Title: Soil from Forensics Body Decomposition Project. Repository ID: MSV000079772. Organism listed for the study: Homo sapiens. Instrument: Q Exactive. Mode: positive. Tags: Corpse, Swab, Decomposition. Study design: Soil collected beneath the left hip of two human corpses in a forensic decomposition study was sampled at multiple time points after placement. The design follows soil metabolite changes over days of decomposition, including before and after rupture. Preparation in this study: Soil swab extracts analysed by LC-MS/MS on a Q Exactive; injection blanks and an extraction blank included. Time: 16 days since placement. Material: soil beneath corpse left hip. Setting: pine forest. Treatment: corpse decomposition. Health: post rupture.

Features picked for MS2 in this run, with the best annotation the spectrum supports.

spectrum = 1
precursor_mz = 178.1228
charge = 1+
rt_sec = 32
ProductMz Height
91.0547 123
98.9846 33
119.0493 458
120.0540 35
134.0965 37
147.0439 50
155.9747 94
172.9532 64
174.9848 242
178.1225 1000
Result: The ion is C11H16NO+.
Peak formulas, by exact mass: 91.0547 C7H7+ (C4H9NO lost); 119.0493 C8H7O+ (C3H9N lost); 134.0965 C9H12N+ (C2H4O lost); 178.1225 C11H16NO+ precursor

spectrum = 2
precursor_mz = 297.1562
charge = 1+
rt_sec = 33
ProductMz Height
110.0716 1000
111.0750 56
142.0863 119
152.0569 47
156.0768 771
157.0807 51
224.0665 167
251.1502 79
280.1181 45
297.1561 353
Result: Level 3: related to the [M+H]+ ion of a known compound, CCCCC(=O)NC(Cc1c[nH]cn1)C(=O)O, with +C2H3NO (+57.0215 Da). (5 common, 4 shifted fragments) Formula C13H20N4O4, [M+H]+. The link is tentative.
Peak formulas, by exact mass: 110.0716 C5H8N3+ (C8H13NO4 lost); 142.0863 C7H12NO2+ (C6H9N3O2 lost); 156.0768 C6H10N3O2+ (C7H11NO2 lost); 251.1502 C12H19N4O2+ (CH2O2 lost); 297.1561 C13H21N4O4+ precursor

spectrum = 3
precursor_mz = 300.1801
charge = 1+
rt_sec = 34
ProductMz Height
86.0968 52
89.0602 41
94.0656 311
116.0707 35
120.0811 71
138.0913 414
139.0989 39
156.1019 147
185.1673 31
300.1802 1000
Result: [M+H]+, C15H25NO5, CC(C)C(O)(C(=O)OCC1=CCN2CCC(O)C12)C(C)O, Rinderine [level 2]. Class: Alkaloids and derivatives.
Peak formulas, by exact mass: 94.0656 C6H8N+; 120.0811 C8H10N+ (C7H16O5 lost); 138.0913 C8H12NO+ (C7H14O4 lost); 156.1019 C8H14NO2+ (C7H12O3 lost); 300.1802 C15H26NO5+ precursor

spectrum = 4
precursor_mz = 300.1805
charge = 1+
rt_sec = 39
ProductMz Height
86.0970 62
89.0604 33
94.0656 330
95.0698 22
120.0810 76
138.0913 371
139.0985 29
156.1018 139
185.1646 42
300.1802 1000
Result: Rinderine, C15H25NO5, [M+H]+, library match (level 2). SMILES CC(C)C(O)(C(=O)OCC1=CCN2CCC(O)C12)C(C)O. Class: Alkaloids and derivatives.
Peak formulas, by exact mass: 94.0656 C6H8N+; 120.0810 C8H10N+ (C7H16O5 lost); 138.0913 C8H12NO+ (C7H14O4 lost); 156.1018 C8H14NO2+ (C7H12O3 lost); 300.1802 C15H26NO5+ precursor

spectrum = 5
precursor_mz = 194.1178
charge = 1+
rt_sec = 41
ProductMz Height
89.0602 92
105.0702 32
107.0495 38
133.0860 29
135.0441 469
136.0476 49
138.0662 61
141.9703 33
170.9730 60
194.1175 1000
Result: The ion is C11H16NO2+.
Peak formulas, by exact mass: 105.0702 C8H9+ (C3H7NO2 lost); 107.0495 C7H7O+ (C4H9NO lost); 135.0441 C8H7O2+ (C3H9N lost); 194.1175 C11H16NO2+ precursor

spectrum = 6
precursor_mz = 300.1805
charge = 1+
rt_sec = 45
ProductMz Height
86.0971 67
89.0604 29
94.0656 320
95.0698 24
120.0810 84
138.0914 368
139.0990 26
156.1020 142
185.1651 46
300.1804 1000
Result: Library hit: Rinderine; C15H25NO5; [M+H]+; CC(C)C(O)(C(=O)OCC1=CCN2CCC(O)C12)C(C)O. No standard was run, so an isomer is possible. Class: Alkaloids and derivatives.
Peak formulas, by exact mass: 94.0656 C6H8N+; 120.0810 C8H10N+ (C7H16O5 lost); 138.0914 C8H12NO+ (C7H14O4 lost); 156.1020 C8H14NO2+ (C7H12O3 lost); 300.1804 C15H26NO5+ precursor

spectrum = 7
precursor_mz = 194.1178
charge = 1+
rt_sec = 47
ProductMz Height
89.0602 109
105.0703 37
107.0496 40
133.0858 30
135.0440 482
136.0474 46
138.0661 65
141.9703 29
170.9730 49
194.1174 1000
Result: The ion is C11H16NO2+.
Peak formulas, by exact mass: 105.0703 C8H9+ (C3H7NO2 lost); 107.0496 C7H7O+ (C4H9NO lost); 135.0440 C8H7O2+ (C3H9N lost); 194.1174 C11H16NO2+ precursor

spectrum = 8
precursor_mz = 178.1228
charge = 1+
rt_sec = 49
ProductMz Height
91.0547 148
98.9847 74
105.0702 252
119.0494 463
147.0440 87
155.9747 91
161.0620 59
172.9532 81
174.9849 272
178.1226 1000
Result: The ion is C11H16NO+.
Peak formulas, by exact mass: 91.0547 C7H7+ (C4H9NO lost); 105.0702 C8H9+ (C3H7NO lost); 119.0494 C8H7O+ (C3H9N lost); 178.1226 C11H16NO+ precursor

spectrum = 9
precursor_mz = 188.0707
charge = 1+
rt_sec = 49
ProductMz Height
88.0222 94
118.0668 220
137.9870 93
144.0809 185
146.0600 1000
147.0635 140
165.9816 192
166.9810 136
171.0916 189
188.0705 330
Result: The ion is C11H10NO2+.
Peak formulas, by exact mass: 144.0809 C10H10N+ (CO2 lost); 146.0600 C9H8NO+ (C2H2O lost); 188.0705 C11H10NO2+ precursor

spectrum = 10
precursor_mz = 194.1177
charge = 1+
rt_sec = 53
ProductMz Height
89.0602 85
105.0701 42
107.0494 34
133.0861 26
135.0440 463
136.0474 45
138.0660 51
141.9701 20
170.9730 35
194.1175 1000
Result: The ion is C11H16NO2+.
Peak formulas, by exact mass: 105.0701 C8H9+ (C3H7NO2 lost); 107.0494 C7H7O+ (C4H9NO lost); 135.0440 C8H7O2+ (C3H9N lost); 194.1175 C11H16NO2+ precursor

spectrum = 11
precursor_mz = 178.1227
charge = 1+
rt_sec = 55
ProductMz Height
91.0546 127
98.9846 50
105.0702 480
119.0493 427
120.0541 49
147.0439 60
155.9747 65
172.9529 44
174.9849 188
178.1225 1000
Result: The ion is C11H16NO+.
Peak formulas, by exact mass: 91.0546 C7H7+ (C4H9NO lost); 105.0702 C8H9+ (C3H7NO lost); 119.0493 C8H7O+ (C3H9N lost); 178.1225 C11H16NO+ precursor

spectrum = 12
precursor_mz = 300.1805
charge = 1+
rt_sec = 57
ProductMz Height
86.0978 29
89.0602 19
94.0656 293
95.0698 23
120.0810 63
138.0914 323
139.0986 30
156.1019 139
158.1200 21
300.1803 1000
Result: [M+H]+, C15H25NO5, CC(C)C(O)(C(=O)OCC1=CCN2CCC(O)C12)C(C)O, Rinderine [level 2]. Compound class: Alkaloids and derivatives.
Peak formulas, by exact mass: 94.0656 C6H8N+; 120.0810 C8H10N+ (C7H16O5 lost); 138.0914 C8H12NO+ (C7H14O4 lost); 156.1019 C8H14NO2+ (C7H12O3 lost); 300.1803 C15H26NO5+ precursor

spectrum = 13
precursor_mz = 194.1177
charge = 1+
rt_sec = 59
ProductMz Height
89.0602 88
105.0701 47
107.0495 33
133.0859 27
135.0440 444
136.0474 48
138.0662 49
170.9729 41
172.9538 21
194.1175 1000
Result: The ion is C11H16NO2+.
Peak formulas, by exact mass: 105.0701 C8H9+ (C3H7NO2 lost); 107.0495 C7H7O+ (C4H9NO lost); 135.0440 C8H7O2+ (C3H9N lost); 194.1175 C11H16NO2+ precursor

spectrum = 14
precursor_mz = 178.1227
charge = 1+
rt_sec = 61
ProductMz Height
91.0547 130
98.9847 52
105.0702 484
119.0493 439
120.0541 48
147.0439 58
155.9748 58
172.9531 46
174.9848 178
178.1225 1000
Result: The ion is C11H16NO+.
Peak formulas, by exact mass: 91.0547 C7H7+ (C4H9NO lost); 105.0702 C8H9+ (C3H7NO lost); 119.0493 C8H7O+ (C3H9N lost); 178.1225 C11H16NO+ precursor

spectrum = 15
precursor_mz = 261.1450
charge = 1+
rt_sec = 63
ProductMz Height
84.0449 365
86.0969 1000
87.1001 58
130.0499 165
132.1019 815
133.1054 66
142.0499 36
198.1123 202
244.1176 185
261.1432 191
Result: gamma-Glutamylleucine, C11H20N2O5, [M+H]+, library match (level 2). SMILES CC(C)CC(NC(=O)CCC(N)C(=O)O)C(=O)O Isomers are not excluded. Belongs to Organic acids and derivatives / Carboxylic acids and derivatives.
Peak formulas, by exact mass: 84.0449 C4H6NO+ (C7H15NO4 lost); 86.0969 C5H12N+ (C6H9NO5 lost); 130.0499 C5H8NO3+ (C6H13NO2 lost); 132.1019 C6H14NO2+ (C5H7NO3 lost); 142.0499 C6H8NO3+ (C5H13NO2 lost); 198.1123 C10H16NO3+ (CH5NO2 lost); 244.1176 C11H18NO5+ (NH3 lost); 261.1432 C11H21N2O5+ precursor

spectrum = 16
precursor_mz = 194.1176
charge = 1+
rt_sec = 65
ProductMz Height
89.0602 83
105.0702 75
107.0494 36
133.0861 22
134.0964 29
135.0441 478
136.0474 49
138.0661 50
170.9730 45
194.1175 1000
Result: The ion is C11H16NO2+.
Peak formulas, by exact mass: 105.0702 C8H9+ (C3H7NO2 lost); 107.0494 C7H7O+ (C4H9NO lost); 134.0964 C9H12N+ (C2H4O2 lost); 135.0441 C8H7O2+ (C3H9N lost); 194.1175 C11H16NO2+ precursor

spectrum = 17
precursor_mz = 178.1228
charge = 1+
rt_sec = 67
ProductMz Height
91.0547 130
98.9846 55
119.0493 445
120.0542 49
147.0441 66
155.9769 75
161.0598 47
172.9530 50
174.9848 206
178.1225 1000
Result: The ion is C11H16NO+.
Peak formulas, by exact mass: 91.0547 C7H7+ (C4H9NO lost); 119.0493 C8H7O+ (C3H9N lost); 178.1225 C11H16NO+ precursor

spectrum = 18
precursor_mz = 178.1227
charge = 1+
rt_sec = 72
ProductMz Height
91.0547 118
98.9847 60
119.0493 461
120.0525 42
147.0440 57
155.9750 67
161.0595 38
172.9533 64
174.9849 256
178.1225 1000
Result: The ion is C11H16NO+.
Peak formulas, by exact mass: 91.0547 C7H7+ (C4H9NO lost); 119.0493 C8H7O+ (C3H9N lost); 178.1225 C11H16NO+ precursor

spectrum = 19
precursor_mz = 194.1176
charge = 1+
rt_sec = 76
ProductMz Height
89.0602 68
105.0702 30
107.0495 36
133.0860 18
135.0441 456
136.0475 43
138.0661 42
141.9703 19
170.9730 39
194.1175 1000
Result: The ion is C11H16NO2+.
Peak formulas, by exact mass: 105.0702 C8H9+ (C3H7NO2 lost); 107.0495 C7H7O+ (C4H9NO lost); 135.0441 C8H7O2+ (C3H9N lost); 194.1175 C11H16NO2+ precursor

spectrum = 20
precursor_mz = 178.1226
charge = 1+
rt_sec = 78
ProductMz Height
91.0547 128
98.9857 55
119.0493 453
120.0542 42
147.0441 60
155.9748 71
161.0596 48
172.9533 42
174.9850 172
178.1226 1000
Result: The ion is C11H16NO+.
Peak formulas, by exact mass: 91.0547 C7H7+ (C4H9NO lost); 119.0493 C8H7O+ (C3H9N lost); 178.1226 C11H16NO+ precursor

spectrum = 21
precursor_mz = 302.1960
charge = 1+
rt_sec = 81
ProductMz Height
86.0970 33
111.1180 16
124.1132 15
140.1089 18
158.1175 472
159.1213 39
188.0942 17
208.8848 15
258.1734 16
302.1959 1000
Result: [M+H]+, C15H27NO5, CC(C)C(O)(C(=O)OCC1CC[N+]2([O-])CCCC12)C(C)O, Trachelanthine [level 2]. Class: Organoheterocyclic compounds > Pyrrolizidines.
Peak formulas, by exact mass: 124.1132 C8H14N+ (C7H14O5 lost); 158.1175 C8H16NO2+ (C7H12O3 lost); 302.1959 C15H28NO5+ precursor

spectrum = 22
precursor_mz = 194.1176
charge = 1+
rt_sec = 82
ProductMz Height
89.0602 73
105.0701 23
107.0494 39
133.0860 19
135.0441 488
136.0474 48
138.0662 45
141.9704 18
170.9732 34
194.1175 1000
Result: The ion is C11H16NO2+.
Peak formulas, by exact mass: 105.0701 C8H9+ (C3H7NO2 lost); 107.0494 C7H7O+ (C4H9NO lost); 135.0441 C8H7O2+ (C3H9N lost); 194.1175 C11H16NO2+ precursor

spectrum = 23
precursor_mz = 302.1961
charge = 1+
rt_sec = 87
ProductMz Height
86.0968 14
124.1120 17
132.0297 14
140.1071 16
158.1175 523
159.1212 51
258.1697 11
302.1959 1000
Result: Level 2: Trachelanthine | C15H27NO5 | [M+H]+ | C(O)(C(=O)OCC1CC[N+]2([O-])CCCC12)(C(C)C)C(C)O. Belongs to Pyrrolizidines.
Peak formulas, by exact mass: 124.1120 C8H14N+ (C7H14O5 lost); 140.1071 C8H14NO+ (C7H14O4 lost); 158.1175 C8H16NO2+ (C7H12O3 lost); 258.1697 C13H24NO4+ (C2H4O lost); 302.1959 C15H28NO5+ precursor

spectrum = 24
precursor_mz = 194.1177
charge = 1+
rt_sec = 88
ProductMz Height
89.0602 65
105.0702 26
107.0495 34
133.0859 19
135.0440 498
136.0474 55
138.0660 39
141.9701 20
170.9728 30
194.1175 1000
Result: The ion is C11H16NO2+.
Peak formulas, by exact mass: 105.0702 C8H9+ (C3H7NO2 lost); 107.0495 C7H7O+ (C4H9NO lost); 135.0440 C8H7O2+ (C3H9N lost); 194.1175 C11H16NO2+ precursor

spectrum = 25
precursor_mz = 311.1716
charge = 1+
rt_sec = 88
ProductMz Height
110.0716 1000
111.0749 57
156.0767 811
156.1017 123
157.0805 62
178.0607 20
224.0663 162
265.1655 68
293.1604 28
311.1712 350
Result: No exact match. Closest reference: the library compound, CCCCC(=O)NC(Cc1c[nH]cn1)C(=O)O ([M+H]+ 240.1343), shifted by +71.0371 (+C3H5NO). (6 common, 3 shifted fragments) Formula C14H22N4O4, [M+H]+. The formula is firmer than the structure.
Peak formulas, by exact mass: 110.0716 C5H8N3+; 156.0767 C6H10N3O2+ (C8H13NO2 lost); 156.1017 C8H14NO2+ (C6H9N3O2 lost); 265.1655 C13H21N4O2+ (CH2O2 lost); 293.1604 C14H21N4O3+ (H2O lost); 311.1712 C14H23N4O4+ precursor

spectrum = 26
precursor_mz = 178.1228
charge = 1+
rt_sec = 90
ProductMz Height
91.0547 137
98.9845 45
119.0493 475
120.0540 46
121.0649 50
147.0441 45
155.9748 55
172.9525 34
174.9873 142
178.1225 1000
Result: The ion is C11H16NO+.
Peak formulas, by exact mass: 91.0547 C7H7+ (C4H9NO lost); 119.0493 C8H7O+ (C3H9N lost); 121.0649 C8H9O+ (C3H7N lost); 178.1225 C11H16NO+ precursor

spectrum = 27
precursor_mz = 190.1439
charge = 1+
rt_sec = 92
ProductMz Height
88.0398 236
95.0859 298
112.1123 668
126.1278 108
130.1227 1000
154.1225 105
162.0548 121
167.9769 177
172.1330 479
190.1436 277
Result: Ion C9H20NO3+, likely [M+H]+ of C9H19NO3; structure open. Class: Carboxylic acids and derivatives.
Peak formulas, by exact mass: 88.0398 C3H6NO2+ (C6H14O lost); 95.0859 C7H11+ (C2H9NO3 lost); 112.1123 C7H14N+ (C2H6O3 lost); 126.1278 C8H16N+ (CH2O2 + H2O lost); 130.1227 C7H16NO+ (C2H4O2 lost); 154.1225 C9H16NO+ (2 H2O lost); 172.1330 C9H18NO2+ (H2O lost); 190.1436 C9H20NO3+ precursor
Candidates for C9H19NO3 [M+H]+, with the chance of each: 0.13 CCCCCC(O)C(N)CC(=O)O (in silico); 0.87 something else

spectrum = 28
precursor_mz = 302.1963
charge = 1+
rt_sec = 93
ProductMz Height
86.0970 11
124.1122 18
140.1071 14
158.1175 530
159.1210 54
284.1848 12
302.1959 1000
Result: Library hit: Trachelanthine; C15H27NO5; [M+H]+; CC(C)C(O)(C(=O)OCC1CC[N+]2([O-])CCCC12)C(C)O. Compound class: Pyrrolizidines.
Peak formulas, by exact mass: 124.1122 C8H14N+ (C7H14O5 lost); 140.1071 C8H14NO+ (C7H14O4 lost); 158.1175 C8H16NO2+ (C7H12O3 lost); 302.1959 C15H28NO5+ precursor

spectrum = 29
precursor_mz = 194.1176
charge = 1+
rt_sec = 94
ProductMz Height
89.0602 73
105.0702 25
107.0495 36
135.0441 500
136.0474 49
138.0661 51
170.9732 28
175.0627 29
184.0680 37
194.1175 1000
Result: The ion is C11H16NO2+.
Peak formulas, by exact mass: 105.0702 C8H9+ (C3H7NO2 lost); 107.0495 C7H7O+ (C4H9NO lost); 135.0441 C8H7O2+ (C3H9N lost); 194.1175 C11H16NO2+ precursor

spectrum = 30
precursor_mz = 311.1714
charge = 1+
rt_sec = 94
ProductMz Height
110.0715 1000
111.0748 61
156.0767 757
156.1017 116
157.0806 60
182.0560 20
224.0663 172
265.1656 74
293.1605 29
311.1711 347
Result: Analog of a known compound (CCCCC(=O)NC(Cc1c[nH]cn1)C(=O)O); mass difference +71.0371, +C3H5NO. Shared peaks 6, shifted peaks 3. Ion C14H23N4O4+, neutral C14H22N4O4. The formula is firmer than the structure.
Peak formulas, by exact mass: 110.0715 C5H8N3+; 156.0767 C6H10N3O2+ (C8H13NO2 lost); 156.1017 C8H14NO2+ (C6H9N3O2 lost); 265.1656 C13H21N4O2+ (CH2O2 lost); 293.1605 C14H21N4O3+ (H2O lost); 311.1711 C14H23N4O4+ precursor

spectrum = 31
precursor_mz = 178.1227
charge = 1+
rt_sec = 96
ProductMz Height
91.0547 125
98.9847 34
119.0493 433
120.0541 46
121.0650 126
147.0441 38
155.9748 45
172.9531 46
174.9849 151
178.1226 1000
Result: The ion is C11H16NO+.
Peak formulas, by exact mass: 91.0547 C7H7+ (C4H9NO lost); 119.0493 C8H7O+ (C3H9N lost); 121.0650 C8H9O+ (C3H7N lost); 178.1226 C11H16NO+ precursor

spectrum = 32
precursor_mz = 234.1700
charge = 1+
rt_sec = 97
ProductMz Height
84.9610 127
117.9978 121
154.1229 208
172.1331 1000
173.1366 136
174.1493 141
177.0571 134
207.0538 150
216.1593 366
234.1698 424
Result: Ion C11H24NO4+, likely [M+H]+ of C11H23NO4; structure open.
Peak formulas, by exact mass: 154.1229 C9H16NO+ (C2H8O3 lost); 172.1331 C9H18NO2+ (C2H6O2 lost); 174.1493 C9H20NO2+ (C2H4O2 lost); 216.1593 C11H22NO3+ (H2O lost); 234.1698 C11H24NO4+ precursor

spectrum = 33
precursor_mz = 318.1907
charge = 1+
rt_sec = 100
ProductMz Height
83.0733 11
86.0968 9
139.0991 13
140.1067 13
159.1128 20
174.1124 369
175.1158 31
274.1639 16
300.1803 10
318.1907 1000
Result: Ion C15H28NO6+, likely [M+H]+ of C15H27NO6; structure open. Class: Pyrrolizidines.
Peak formulas, by exact mass: 174.1124 C8H16NO3+ (C7H12O3 lost); 318.1907 C15H28NO6+ precursor
Candidates for C15H27NO6 [M+H]+, with the chance of each: 0.28 CC(C)C(O)(C(=O)OCC1CC[N+]2([O-])CCC(O)C12)C(C)O; 0.20 CC(C)C(O)(C(=O)OC1CC[N+]2([O-])CCC(CO)C12)C(C)O; 0.52 something else

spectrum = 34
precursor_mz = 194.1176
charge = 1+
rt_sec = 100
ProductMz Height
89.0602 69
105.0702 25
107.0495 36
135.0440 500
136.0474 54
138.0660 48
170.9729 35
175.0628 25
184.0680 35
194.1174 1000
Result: The ion is C11H16NO2+.
Peak formulas, by exact mass: 105.0702 C8H9+ (C3H7NO2 lost); 107.0495 C7H7O+ (C4H9NO lost); 135.0440 C8H7O2+ (C3H9N lost); 194.1174 C11H16NO2+ precursor

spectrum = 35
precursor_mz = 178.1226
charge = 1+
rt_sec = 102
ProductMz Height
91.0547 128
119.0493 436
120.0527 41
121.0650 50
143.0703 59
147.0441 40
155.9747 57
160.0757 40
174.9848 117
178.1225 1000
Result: The ion is C11H16NO+.
Peak formulas, by exact mass: 91.0547 C7H7+ (C4H9NO lost); 119.0493 C8H7O+ (C3H9N lost); 121.0650 C8H9O+ (C3H7N lost); 178.1225 C11H16NO+ precursor

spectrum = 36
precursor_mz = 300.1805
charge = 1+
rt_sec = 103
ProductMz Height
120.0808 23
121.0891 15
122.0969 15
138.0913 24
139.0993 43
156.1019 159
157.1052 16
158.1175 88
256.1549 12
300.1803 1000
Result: The ion is C15H26NO5+.
Peak formulas, by exact mass: 120.0808 C8H10N+ (C7H16O5 lost); 122.0969 C8H12N+ (C7H14O5 lost); 138.0913 C8H12NO+ (C7H14O4 lost); 156.1019 C8H14NO2+ (C7H12O3 lost); 158.1175 C8H16NO2+ (C7H10O3 lost); 256.1549 C13H22NO4+ (C2H4O lost); 300.1803 C15H26NO5+ precursor

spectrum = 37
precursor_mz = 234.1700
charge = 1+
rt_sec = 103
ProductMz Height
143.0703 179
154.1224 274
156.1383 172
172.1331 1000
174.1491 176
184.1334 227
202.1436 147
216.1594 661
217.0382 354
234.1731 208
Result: Ion C11H24NO4+, likely [M+H]+ of C11H23NO4; structure open.
Peak formulas, by exact mass: 154.1224 C9H16NO+ (C2H8O3 lost); 156.1383 C9H18NO+ (C2H6O3 lost); 172.1331 C9H18NO2+ (C2H6O2 lost); 174.1491 C9H20NO2+ (C2H4O2 lost); 184.1334 C10H18NO2+ (CH6O2 lost); 202.1436 C10H20NO3+ (CH4O lost); 216.1594 C11H22NO3+ (H2O lost)

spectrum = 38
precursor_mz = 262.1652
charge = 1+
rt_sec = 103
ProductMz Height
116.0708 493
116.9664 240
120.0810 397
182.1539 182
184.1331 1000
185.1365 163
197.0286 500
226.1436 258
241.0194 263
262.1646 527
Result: Ion C12H24NO5+, likely [M+H]+ of C12H23NO5; structure open.
Peak formulas, by exact mass: 116.0708 C5H10NO2+ (C7H14O3 lost); 120.0810 C8H10N+ (C4H14O5 lost); 182.1539 C11H20NO+ (CH4O4 lost); 184.1331 C10H18NO2+ (C2H6O3 lost); 226.1436 C12H20NO3+ (2 H2O lost); 262.1646 C12H24NO5+ precursor
